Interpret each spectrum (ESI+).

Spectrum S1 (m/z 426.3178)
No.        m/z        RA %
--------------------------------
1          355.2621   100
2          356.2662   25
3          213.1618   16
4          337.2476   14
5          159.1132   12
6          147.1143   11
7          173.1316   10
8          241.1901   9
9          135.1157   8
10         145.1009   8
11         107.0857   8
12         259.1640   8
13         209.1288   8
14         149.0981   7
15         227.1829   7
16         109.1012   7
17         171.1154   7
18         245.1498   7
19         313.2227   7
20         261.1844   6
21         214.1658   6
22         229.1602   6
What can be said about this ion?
Formula C24H40O5, ion [M+NH4]+. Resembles cholic acid (CC(CCC(=O)O)C1CCC2C3C(O)CC4CC(O)CCC4(C)C3CC(O)C12C) but not peak for peak; possibly an isomer. RT 287 s.
Peaks: 107.0857 = C8H11+; 109.1012 = C8H13+; 135.1157 = C10H15+; 145.1009 = C11H13+; 171.1154 = C13H15+; 173.1316 = C13H17+; 213.1618 = C16H21+; 355.2621 = C24H35O2+ (H9NO3 lost)

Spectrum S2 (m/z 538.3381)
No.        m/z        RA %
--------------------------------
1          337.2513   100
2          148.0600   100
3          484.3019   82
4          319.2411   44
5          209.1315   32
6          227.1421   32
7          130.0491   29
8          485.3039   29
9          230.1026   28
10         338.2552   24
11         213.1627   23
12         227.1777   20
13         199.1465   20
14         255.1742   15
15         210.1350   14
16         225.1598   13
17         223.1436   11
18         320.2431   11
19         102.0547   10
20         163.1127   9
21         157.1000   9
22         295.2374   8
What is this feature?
Level 3: C29H47NO8 | [M+H]+ | Glu-CA or isomer | C1(O)CC2C(C(O)CC3CC(O)CCC32C)C2CCC(C(C)CCC(=O)NC(CCC(=O)O)C(=O)O)C12C. RT 296 s.
Peaks: 102.0547 = C4H8NO2+; 130.0491 = C5H8NO3+; 148.0600 = C5H10NO4+; 157.1000 = C12H13+; 199.1465 = C15H19+; 209.1315 = C16H17+; 213.1627 = C16H21+; 227.1421 = C16H19O+; 227.1777 = C17H23+; 230.1026 = C10H16NO5+; 255.1742 = C18H23O+; 484.3019 = C29H42NO5+ (3 H2O lost)

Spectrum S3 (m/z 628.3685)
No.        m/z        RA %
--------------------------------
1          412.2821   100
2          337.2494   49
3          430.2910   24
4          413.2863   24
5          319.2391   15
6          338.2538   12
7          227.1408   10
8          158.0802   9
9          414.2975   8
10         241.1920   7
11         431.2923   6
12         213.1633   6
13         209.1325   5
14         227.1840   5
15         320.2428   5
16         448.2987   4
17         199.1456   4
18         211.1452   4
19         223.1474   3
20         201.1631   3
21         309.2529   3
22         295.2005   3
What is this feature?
Ion C32H54NO11+, likely [M+H]+ of C32H53NO11; structure open. RT 280 s.
Peaks: 158.0802 = C7H12NO3+; 209.1325 = C16H17+; 213.1633 = C16H21+; 227.1408 = C16H19O+; 241.1920 = C18H25+; 319.2391 = C24H31+; 337.2494 = C24H33O+; 414.2975 = C26H40NO3+; 430.2910 = C26H40NO4+
Ranked candidates for C32H53NO11 [M+H]+: CC(CCC(=O)NCC(=O)O)C1CCC2C3C(O)CC4CC(OC5OC(CO)C(O)C(O)C5O)CCC4(C)C3CC(O)C12C (in silico), p=0.18; something else, p=0.82

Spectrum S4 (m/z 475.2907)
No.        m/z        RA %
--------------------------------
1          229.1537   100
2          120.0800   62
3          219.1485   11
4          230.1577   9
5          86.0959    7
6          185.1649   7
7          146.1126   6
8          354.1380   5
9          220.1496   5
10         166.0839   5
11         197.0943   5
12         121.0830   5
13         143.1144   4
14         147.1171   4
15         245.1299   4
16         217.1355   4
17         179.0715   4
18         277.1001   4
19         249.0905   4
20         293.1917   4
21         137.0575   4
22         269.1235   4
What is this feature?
Ion C25H39N4O5+, likely [M+H]+ of C25H38N4O5; structure open. RT 240 s.
Peaks: 86.0959 = C5H12N+; 120.0800 = C8H10N+; 147.1171 = C11H15+; 185.1649 = C10H21N2O+; 197.0943 = C14H13O+; 219.1485 = C13H19N2O+; 229.1537 = C11H21N2O3+; 245.1299 = C19H17+
Ranked candidates for C25H38N4O5 [M+H]+: CCC(C)C(NC(=O)C1CCCN1C(=O)C(Cc1ccccc1)NC(=O)C(N)C(C)C)C(=O)O (in silico), p=0.12; CC(C)CC(NC(=O)C1CCCN1C(=O)C(Cc1ccccc1)NC(=O)C(N)C(C)C)C(=O)O (in silico), p=0.05; something else, p=0.83

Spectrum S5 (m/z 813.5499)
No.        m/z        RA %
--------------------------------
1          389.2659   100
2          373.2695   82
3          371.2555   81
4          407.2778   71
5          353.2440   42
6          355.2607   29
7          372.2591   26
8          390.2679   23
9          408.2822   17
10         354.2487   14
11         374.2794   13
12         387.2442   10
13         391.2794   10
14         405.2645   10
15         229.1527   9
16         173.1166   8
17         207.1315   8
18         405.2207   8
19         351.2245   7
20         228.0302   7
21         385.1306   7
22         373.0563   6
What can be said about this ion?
Composition C48H77O10+; not identified further. RT 294 s.
Peaks: 173.1166 = C9H17O3+; 353.2440 = C24H33O2+; 355.2607 = C24H35O2+; 371.2555 = C24H35O3+; 373.0563 = C18H13O9+; 373.2695 = C24H37O3+; 389.2659 = C24H37O4+; 391.2794 = C24H39O4+; 405.2207 = C30H29O+; 405.2645 = C24H37O5+; 407.2778 = C24H39O5+

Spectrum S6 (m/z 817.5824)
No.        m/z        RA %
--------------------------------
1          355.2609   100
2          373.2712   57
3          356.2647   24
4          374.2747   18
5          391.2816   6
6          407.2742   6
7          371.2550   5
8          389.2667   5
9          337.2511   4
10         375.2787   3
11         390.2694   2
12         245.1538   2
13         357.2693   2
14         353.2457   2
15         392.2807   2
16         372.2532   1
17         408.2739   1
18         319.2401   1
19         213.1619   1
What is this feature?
Composition C48H81O10+; not identified further. Class: Steroids and steroid derivatives. RT 289 s.
Peaks: 337.2511 = C24H33O+; 355.2609 = C24H35O2+; 371.2550 = C24H35O3+; 373.2712 = C24H37O3+; 389.2667 = C24H37O4+; 391.2816 = C24H39O4+

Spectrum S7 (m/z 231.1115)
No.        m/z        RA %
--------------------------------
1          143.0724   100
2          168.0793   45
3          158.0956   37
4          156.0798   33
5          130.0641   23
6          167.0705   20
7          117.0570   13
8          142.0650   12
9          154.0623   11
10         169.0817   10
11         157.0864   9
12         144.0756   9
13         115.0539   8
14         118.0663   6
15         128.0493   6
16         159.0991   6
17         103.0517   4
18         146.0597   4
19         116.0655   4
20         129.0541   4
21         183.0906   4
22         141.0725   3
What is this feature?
Neutral formula C13H14N2O2 ([M+H]+); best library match Tetrahydroharman-3-carboxylic acid, SMILES CC1NC(C(=O)O)Cc2c1[nH]c1ccccc21. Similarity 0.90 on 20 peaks. RT 182 s.
Peaks: 115.0539 = C9H7+; 128.0493 = C9H6N+; 130.0641 = C9H8N+ indolylmethyl (quinolinium); 142.0650 = C10H8N+ (C3H7NO2 lost); 146.0597 = C9H8NO+ (C4H7NO lost); 156.0798 = C11H10N+ (C2H5NO2 lost); 158.0956 = C11H12N+ (C2H3NO2 lost); 168.0793 = C12H10N+ (CH5NO2 lost)

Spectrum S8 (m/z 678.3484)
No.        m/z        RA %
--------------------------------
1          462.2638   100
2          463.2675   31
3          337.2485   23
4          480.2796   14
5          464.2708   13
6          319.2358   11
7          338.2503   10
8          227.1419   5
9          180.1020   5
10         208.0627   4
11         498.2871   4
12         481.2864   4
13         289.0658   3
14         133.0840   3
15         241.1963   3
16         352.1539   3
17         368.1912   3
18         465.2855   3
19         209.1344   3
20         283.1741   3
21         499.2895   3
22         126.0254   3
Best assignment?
Ion C32H56NO12S+, likely [M+H]+ of C32H55NO12S; structure open. Class: Steroids and steroid derivatives. RT 265 s.
Peaks: 180.1020 = C10H14NO2+; 208.0627 = C7H14NO4S+; 227.1419 = C16H19O+; 337.2485 = C24H33O+; 462.2638 = C22H40NO9+; 480.2796 = C22H42NO10+
Ranked candidates for C32H55NO12S [M+H]+: CC(CCC(=O)NCCS(=O)(=O)O)C1CCC2C3C(O)CC4CC(OC5OC(CO)C(O)C(O)C5O)CCC4(C)C3CC(O)C12C, p=0.43; something else, p=0.57

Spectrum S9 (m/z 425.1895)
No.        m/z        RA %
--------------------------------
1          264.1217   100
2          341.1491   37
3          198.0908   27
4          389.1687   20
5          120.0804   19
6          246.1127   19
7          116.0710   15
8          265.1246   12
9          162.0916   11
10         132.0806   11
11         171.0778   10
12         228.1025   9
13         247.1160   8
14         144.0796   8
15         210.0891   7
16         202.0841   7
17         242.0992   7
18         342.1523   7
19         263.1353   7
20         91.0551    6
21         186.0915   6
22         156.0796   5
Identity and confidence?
Ion C20H29N2O8+, likely [M+H]+ of C20H28N2O8; structure open. RT 190 s.
Peaks: 91.0551 = C7H7+; 116.0710 = C5H10NO2+; 120.0804 = C8H10N+; 132.0806 = C9H10N+; 144.0796 = C10H10N+; 156.0796 = C11H10N+; 162.0916 = C10H12NO+; 186.0915 = C12H12NO+; 198.0908 = C13H12NO+; 202.0841 = C12H12NO2+; 210.0891 = C14H12NO+; 228.1025 = C14H14NO2+; 242.0992 = C11H16NO5+; 246.1127 = C14H16NO3+; 264.1217 = C14H18NO4+; 341.1491 = C19H21N2O4+ (CH8O4 lost); 389.1687 = C20H25N2O6+ (2 H2O lost)
Ranked candidates for C20H28N2O8 [M+H]+: O=C(CNC(Cc1ccccc1)C(=O)N1CCCC1C(=O)O)C(O)C(O)C(O)CO (in silico), p=0.19; O=C(O)C1CCCN1C(=O)C(Cc1ccccc1)NCC1(O)OC(CO)C(O)C1O (in silico), p=0.04; something else, p=0.77

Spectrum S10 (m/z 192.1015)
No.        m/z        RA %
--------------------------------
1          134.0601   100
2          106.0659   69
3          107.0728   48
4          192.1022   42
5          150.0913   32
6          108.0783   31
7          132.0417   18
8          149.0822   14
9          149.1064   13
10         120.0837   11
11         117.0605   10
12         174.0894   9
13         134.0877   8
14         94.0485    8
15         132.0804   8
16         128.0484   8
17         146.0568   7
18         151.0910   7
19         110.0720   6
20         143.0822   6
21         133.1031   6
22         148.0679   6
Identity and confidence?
Composition C11H14NO2+; not identified further. RT 184 s.
Peaks: 128.0484 = C9H6N+ (C2H8O2 lost); 132.0804 = C9H10N+ (C2H4O2 lost); 134.0601 = C8H8NO+ (C3H6O lost); 150.0913 = C9H12NO+ (C2H2O lost); 174.0894 = C11H12NO+ (H2O lost); 192.1022 = precursor

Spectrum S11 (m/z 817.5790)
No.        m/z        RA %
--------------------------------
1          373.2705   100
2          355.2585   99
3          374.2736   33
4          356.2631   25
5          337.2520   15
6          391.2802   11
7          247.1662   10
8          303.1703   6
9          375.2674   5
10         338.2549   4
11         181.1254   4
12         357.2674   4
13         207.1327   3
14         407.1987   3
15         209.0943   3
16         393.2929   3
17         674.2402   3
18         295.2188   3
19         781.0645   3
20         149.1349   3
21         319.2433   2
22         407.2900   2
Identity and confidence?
Composition C48H81O10+; not identified further. RT 271 s.
Peaks: 247.1662 = C16H23O2+; 303.1703 = C22H23O+; 337.2520 = C24H33O+; 355.2585 = C24H35O2+; 373.2705 = C24H37O3+; 375.2674 = C27H35O+; 391.2802 = C24H39O4+
Ranked candidates for C24H40O5 [2M+H]+: cholic acid, CC(CCC(=O)O)C1CCC2C3C(O)CC4CC(O)CCC4(C)C3CC(O)C12C, p=0.30; something else, p=0.70

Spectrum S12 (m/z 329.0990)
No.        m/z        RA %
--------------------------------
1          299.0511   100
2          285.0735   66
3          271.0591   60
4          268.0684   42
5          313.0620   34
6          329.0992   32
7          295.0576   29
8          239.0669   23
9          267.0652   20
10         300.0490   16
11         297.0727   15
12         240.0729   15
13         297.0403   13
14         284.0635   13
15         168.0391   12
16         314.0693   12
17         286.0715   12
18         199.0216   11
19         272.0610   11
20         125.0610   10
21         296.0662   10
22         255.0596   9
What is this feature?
Ion C18H17O6+, likely [M+H]+ of C18H16O6; structure open. RT 287 s.
Peaks: 199.0216 = C8H7O6+; 239.0669 = C15H11O3+ (C3H6O3 lost); 267.0652 = C16H11O4+ (C2H6O2 lost); 271.0591 = C15H11O5+ (C3H6O lost); 285.0735 = C16H13O5+ (C2H4O lost); 295.0576 = C17H11O5+ (CH6O lost); 297.0727 = C17H13O5+ (CH4O lost); 299.0511 = C16H11O6+ (C2H6 lost); 329.0992 = precursor
Ranked candidates for C18H16O6 [M+H]+: 4'-Hydroxy-5,6,7-trimethoxyflavone, COc1cc2oc(-c3ccc(O)cc3)cc(=O)c2c(OC)c1OC, p=0.12; 7-Hydroxy-2-(3,4,5-trimethoxyphenyl)-4H-chromen-4-one, COc1cc(-c2cc(=O)c3ccc(O)cc3o2)cc(OC)c1OC, p=0.06; 6-hydroxy-2-(3,4,5-trimethoxyphenyl)chromen-4-one, COc1cc(-c2cc(=O)c3cc(O)ccc3o2)cc(OC)c1OC, p=0.03; something else, p=0.79

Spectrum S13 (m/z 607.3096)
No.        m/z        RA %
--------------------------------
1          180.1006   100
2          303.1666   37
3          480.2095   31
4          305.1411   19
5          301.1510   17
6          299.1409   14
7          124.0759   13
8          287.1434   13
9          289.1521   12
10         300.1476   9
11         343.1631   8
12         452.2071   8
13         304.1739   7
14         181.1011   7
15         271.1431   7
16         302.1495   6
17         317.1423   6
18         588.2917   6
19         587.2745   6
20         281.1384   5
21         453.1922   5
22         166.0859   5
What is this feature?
Ion C33H43N4O7+, likely [M+H]+ of C33H42N4O7; structure open. RT 291 s.
Peaks: 124.0759 = C7H10NO+; 166.0859 = C9H12NO2+; 180.1006 = C10H14NO2+; 271.1431 = C16H19N2O2+; 287.1434 = C21H19O+; 289.1521 = C16H21N2O3+; 299.1409 = C22H19O+; 300.1476 = C20H18N3+; 302.1495 = C16H20N3O3+; 304.1739 = C14H26NO6+; 317.1423 = C12H21N4O6+; 343.1631 = C19H23N2O4+; 452.2071 = C26H30NO6+; 480.2095 = C26H30N3O6+

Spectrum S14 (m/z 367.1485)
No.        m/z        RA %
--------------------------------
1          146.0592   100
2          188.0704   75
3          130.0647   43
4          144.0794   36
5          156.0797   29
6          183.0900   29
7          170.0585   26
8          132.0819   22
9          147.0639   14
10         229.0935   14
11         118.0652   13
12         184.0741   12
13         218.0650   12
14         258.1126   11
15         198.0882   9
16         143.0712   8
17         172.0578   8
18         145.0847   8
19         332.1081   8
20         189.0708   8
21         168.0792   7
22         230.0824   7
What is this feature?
Level 3: C17H22N2O7 | [M+H]+ | 1-beta-D-Glucopyranosyl-L-tryptophan or isomer | NC(Cc1cn(C2OC(CO)C(O)C(O)C2O)c2ccccc12)C(=O)O. RT 147 s.
Peaks: 118.0652 = C8H8N+; 130.0647 = C9H8N+; 144.0794 = C10H10N+; 146.0592 = C9H8NO+; 156.0797 = C11H10N+; 168.0792 = C12H10N+; 170.0585 = C11H8NO+; 183.0900 = C12H11N2+; 184.0741 = C12H10NO+; 188.0704 = C11H10NO2+; 218.0650 = C8H12NO6+; 258.1126 = C15H16NO3+; 332.1081 = C17H18NO6+ (H2O + NH3 lost)

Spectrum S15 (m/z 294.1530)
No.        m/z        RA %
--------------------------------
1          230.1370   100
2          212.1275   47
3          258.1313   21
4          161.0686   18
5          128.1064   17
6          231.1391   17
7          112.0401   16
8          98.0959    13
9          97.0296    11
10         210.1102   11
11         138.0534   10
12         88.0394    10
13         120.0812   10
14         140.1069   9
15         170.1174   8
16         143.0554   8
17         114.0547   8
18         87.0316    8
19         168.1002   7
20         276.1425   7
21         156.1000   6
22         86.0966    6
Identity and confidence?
Ion C12H24NO7+, likely [M+H]+ of C12H23NO7; structure open. RT 26 s.
Peaks: 86.0966 = C5H12N+; 88.0394 = C3H6NO2+; 98.0959 = C6H12N+; 114.0547 = C5H8NO2+; 120.0812 = C8H10N+; 128.1064 = C7H14NO+; 138.0534 = C7H8NO2+; 140.1069 = C8H14NO+; 156.1000 = C8H14NO2+; 168.1002 = C9H14NO2+; 170.1174 = C9H16NO2+; 210.1102 = C11H16NO3+ (CH8O4 lost); 212.1275 = C11H18NO3+ (CH6O4 lost); 230.1370 = C11H20NO4+ (CH2O2 + H2O lost); 258.1313 = C12H20NO5+ (2 H2O lost); 276.1425 = C12H22NO6+ (H2O lost)

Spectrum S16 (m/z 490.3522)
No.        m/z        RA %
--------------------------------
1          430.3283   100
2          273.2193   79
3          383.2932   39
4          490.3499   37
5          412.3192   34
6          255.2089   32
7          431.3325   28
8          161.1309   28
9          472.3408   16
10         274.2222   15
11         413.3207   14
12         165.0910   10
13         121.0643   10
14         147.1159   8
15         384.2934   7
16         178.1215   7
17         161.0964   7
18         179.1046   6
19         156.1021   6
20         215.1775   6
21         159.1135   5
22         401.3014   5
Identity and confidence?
Ion C29H48NO5+, likely [M+H]+ of C29H47NO5; structure open. RT 296 s.
Peaks: 121.0643 = C8H9O+; 147.1159 = C11H15+; 156.1021 = C8H14NO2+; 161.0964 = C11H13O+; 161.1309 = C12H17+; 165.0910 = C10H13O2+; 178.1215 = C11H16NO+; 179.1046 = C11H15O2+; 215.1775 = C16H23+; 255.2089 = C19H27+; 273.2193 = C19H29O+; 383.2932 = C26H39O2+; 401.3014 = C26H41O3+ (C3H7NO2 lost); 412.3192 = C27H42NO2+ (C2H6O3 lost); 430.3283 = C27H44NO3+ (C2H4O2 lost); 472.3408 = C29H46NO4+ (H2O lost); 490.3499 = precursor
Ranked candidates for C29H47NO5 [M+H]+: CC(=O)OC1CC(CO)CNC12OC1CC3C4CCC5CC(O)CCC5(C)C4CCC3(C)C1C2C (in silico), p=0.15; CC(=O)OC1CCC2(C)C(CCC3C2CCC2(C)C3CC3OC4(NCC(CO)CC4O)C(C)C32)C1 (in silico), p=0.03; something else, p=0.82

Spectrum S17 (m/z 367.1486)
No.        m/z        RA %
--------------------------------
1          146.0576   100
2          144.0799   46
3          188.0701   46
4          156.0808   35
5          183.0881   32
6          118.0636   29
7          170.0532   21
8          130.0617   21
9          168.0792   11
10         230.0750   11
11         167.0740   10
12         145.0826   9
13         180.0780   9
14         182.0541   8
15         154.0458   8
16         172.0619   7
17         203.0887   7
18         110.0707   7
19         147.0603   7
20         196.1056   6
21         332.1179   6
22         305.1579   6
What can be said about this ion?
Level 3: C17H22N2O7 | [M+H]+ | 1-beta-D-Glucopyranosyl-L-tryptophan or isomer | NC(Cc1cn(C2OC(CO)C(O)C(O)C2O)c2ccccc12)C(=O)O. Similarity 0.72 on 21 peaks. RT 131 s.
Peaks: 118.0636 = C8H8N+; 144.0799 = C10H10N+; 156.0808 = C11H10N+; 168.0792 = C12H10N+; 188.0701 = C11H10NO2+

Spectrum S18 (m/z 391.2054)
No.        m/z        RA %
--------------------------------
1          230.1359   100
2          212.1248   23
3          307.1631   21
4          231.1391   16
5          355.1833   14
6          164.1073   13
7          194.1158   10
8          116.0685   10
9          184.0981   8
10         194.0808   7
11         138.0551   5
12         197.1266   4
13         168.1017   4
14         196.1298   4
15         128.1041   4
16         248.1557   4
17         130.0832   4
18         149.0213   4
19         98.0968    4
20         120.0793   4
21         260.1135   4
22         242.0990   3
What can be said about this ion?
Ion C17H31N2O8+, likely [M+H]+ of C17H30N2O8; structure open. RT 162 s.
Peaks: 138.0551 = C7H8NO2+; 164.1073 = C10H14NO+; 168.1017 = C9H14NO2+; 194.0808 = C10H12NO3+; 194.1158 = C11H16NO2+; 197.1266 = C10H17N2O2+; 230.1359 = C11H20NO4+; 307.1631 = C16H23N2O4+ (CH8O4 lost); 355.1833 = C17H27N2O6+ (2 H2O lost)
Ranked candidates for C17H30N2O8 [M+H]+: CC(C)CC(NCC(=O)C(O)C(O)C(O)CO)C(=O)N1CCCC1C(=O)O (in silico), p=0.17; CCC(C)C(NCC(=O)C(O)C(O)C(O)CO)C(=O)N1CCCC1C(=O)O (in silico), p=0.03; something else, p=0.80

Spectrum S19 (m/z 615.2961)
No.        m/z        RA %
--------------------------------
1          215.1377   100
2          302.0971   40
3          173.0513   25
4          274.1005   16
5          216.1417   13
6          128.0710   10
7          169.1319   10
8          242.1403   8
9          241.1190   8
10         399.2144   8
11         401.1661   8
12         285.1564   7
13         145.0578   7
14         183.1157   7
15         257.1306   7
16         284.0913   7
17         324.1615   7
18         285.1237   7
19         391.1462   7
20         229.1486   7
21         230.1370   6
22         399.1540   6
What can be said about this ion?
Best formula C33H36F2N8O2 as [M+H]+; not identified further. RT 189 s.
Peaks: 128.0710 = C6H10NO2+; 229.1486 = C12H19F2N2+; 230.1370 = C12H16N5+

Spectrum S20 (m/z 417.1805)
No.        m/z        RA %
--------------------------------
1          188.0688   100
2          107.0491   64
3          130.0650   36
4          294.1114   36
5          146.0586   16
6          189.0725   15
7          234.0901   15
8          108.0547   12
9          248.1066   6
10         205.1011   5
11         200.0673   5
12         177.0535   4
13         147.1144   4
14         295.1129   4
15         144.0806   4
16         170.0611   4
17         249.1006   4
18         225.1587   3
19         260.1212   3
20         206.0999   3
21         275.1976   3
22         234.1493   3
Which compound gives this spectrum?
Ion C25H25N2O4+, likely [M+H]+ of C25H24N2O4; structure open. RT 252 s.
Peaks: 107.0491 = C7H7O+; 130.0650 = C9H8N+; 144.0806 = C10H10N+; 146.0586 = C9H8NO+; 177.0535 = C10H9O3+; 188.0688 = C11H10NO2+; 205.1011 = C16H13+; 234.0901 = C16H12NO+; 248.1066 = C17H14NO+; 294.1114 = C18H16NO3+

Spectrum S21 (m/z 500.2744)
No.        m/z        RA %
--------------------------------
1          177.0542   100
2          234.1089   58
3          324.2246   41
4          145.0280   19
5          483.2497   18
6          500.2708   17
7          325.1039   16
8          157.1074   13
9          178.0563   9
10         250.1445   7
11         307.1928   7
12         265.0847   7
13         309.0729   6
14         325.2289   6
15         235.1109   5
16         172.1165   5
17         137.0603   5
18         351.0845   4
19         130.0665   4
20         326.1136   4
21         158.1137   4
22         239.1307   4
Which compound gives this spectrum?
Ion C27H38N3O6+, likely [M+H]+ of C27H37N3O6; structure open. RT 221 s.
Peaks: 137.0603 = C8H9O2+; 145.0280 = C9H5O2+; 177.0542 = C10H9O3+; 265.0847 = C17H13O3+; 324.2246 = C17H30N3O3+; 325.1039 = C19H17O5+; 483.2497 = C27H35N2O6+ (NH3 lost); 500.2708 = precursor
Ranked candidates for C27H37N3O6 [M+H]+: COc1cc(C=CC(=O)NCCCNCCCCNC(=O)CCc2ccc(O)c(OC)c2)ccc1O (in silico), p=0.13; COc1cc(C=CC(=O)NCCCN(CCCCN)C(=O)CCc2ccc(O)c(OC)c2)ccc1O (in silico), p=0.05; something else, p=0.82

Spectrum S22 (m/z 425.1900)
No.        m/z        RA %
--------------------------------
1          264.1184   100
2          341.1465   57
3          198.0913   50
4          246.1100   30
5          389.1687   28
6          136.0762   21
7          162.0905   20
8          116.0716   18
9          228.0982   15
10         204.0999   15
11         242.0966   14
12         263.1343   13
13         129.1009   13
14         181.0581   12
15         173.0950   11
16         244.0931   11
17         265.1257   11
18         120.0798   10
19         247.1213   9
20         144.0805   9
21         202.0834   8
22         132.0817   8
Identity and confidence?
Ion C20H29N2O8+, likely [M+H]+ of C20H28N2O8; structure open. RT 175 s.
Peaks: 120.0798 = C8H10N+; 129.1009 = C6H13N2O+; 136.0762 = C8H10NO+; 144.0805 = C10H10N+; 162.0905 = C10H12NO+; 173.0950 = C12H13O+; 198.0913 = C13H12NO+; 202.0834 = C12H12NO2+; 204.0999 = C12H14NO2+; 246.1100 = C14H16NO3+; 247.1213 = C17H15N2+; 265.1257 = C11H21O7+; 341.1465 = C19H21N2O4+ (CH8O4 lost); 389.1687 = C20H25N2O6+ (2 H2O lost)
Ranked candidates for C20H28N2O8 [M+H]+: O=C(CNC(Cc1ccccc1)C(=O)N1CCCC1C(=O)O)C(O)C(O)C(O)CO (in silico), p=0.19; O=C(O)C1CCCN1C(=O)C(Cc1ccccc1)NCC1(O)OC(CO)C(O)C1O (in silico), p=0.04; something else, p=0.77

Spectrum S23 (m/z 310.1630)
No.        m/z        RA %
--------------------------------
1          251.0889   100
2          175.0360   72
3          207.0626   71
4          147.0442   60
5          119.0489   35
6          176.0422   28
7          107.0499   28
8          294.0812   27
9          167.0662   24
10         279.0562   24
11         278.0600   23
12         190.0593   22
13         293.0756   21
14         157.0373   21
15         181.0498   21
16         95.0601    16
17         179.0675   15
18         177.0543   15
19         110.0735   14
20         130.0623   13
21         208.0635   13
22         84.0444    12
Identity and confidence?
Composition C16H24NO5+; not identified further. RT 193 s.
Peaks: 84.0444 = C4H6NO+; 107.0499 = C7H7O+; 119.0489 = C8H7O+; 147.0442 = C9H7O2+; 177.0543 = C10H9O3+; 181.0498 = C9H9O4+; 207.0626 = C11H11O4+; 251.0889 = C13H15O5+ (C3H9N lost)

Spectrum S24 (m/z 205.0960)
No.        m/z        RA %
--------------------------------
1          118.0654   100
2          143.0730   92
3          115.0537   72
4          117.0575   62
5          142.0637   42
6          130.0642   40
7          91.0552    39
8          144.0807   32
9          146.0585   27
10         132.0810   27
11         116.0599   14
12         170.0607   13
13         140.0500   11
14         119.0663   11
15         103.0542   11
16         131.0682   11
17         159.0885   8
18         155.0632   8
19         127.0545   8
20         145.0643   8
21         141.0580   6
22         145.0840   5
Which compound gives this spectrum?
[M+H]+ of Tryptophan (C11H12N2O2); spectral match. NC(Cc1c[nH]c2ccccc12)C(=O)O A positional isomer or stereoisomer could give the same spectrum. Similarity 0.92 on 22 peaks. RT 148 s.
Peaks: 103.0542 = C8H7+; 115.0537 = C9H7+ (C2H6N2O2 lost); 118.0654 = C8H8N+ (*c1c[nH]c2ccccc12); 127.0545 = C10H7+ (CH6N2O2 lost); 130.0642 = C9H8N+ indolylmethyl (quinolinium); 132.0810 = C9H10N+ (*Cc1c[nH]c2ccccc12); 140.0500 = C10H6N+ (CH7NO2 lost); 142.0637 = C10H8N+ (CH5NO2 lost); 144.0807 = C10H10N+ (CH3NO2 lost); 145.0643 = C10H9O+ (CH4N2O lost); 146.0585 = C9H8NO+ (C2H5NO lost)

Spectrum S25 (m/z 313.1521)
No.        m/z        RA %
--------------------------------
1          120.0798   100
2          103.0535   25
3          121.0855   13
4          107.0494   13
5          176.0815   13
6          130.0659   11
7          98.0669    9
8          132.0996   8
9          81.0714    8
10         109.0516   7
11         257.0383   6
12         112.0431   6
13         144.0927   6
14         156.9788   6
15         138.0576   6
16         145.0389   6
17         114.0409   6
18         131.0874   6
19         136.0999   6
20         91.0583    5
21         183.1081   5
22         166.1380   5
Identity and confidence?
Ion C18H21N2O3+, likely [M+H]+ of C18H20N2O3; structure open. RT 217 s.
Peaks: 103.0535 = C8H7+; 107.0494 = C7H7O+; 120.0798 = C8H10N+; 145.0389 = C8H5N2O+
Ranked candidates for C18H20N2O3 [M+H]+: Phe-Phe, NC(Cc1ccccc1)C(=O)NC(Cc1ccccc1)C(=O)O, p=0.38; something else, p=0.62

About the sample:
The study covers: Homo sapiens, Bacteria
Instrument: Orbitrap Fusion
Preparation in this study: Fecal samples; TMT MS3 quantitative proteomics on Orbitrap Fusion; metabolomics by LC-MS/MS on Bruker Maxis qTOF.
Title: UC Severity Multiomics MSV000082094
Keywords: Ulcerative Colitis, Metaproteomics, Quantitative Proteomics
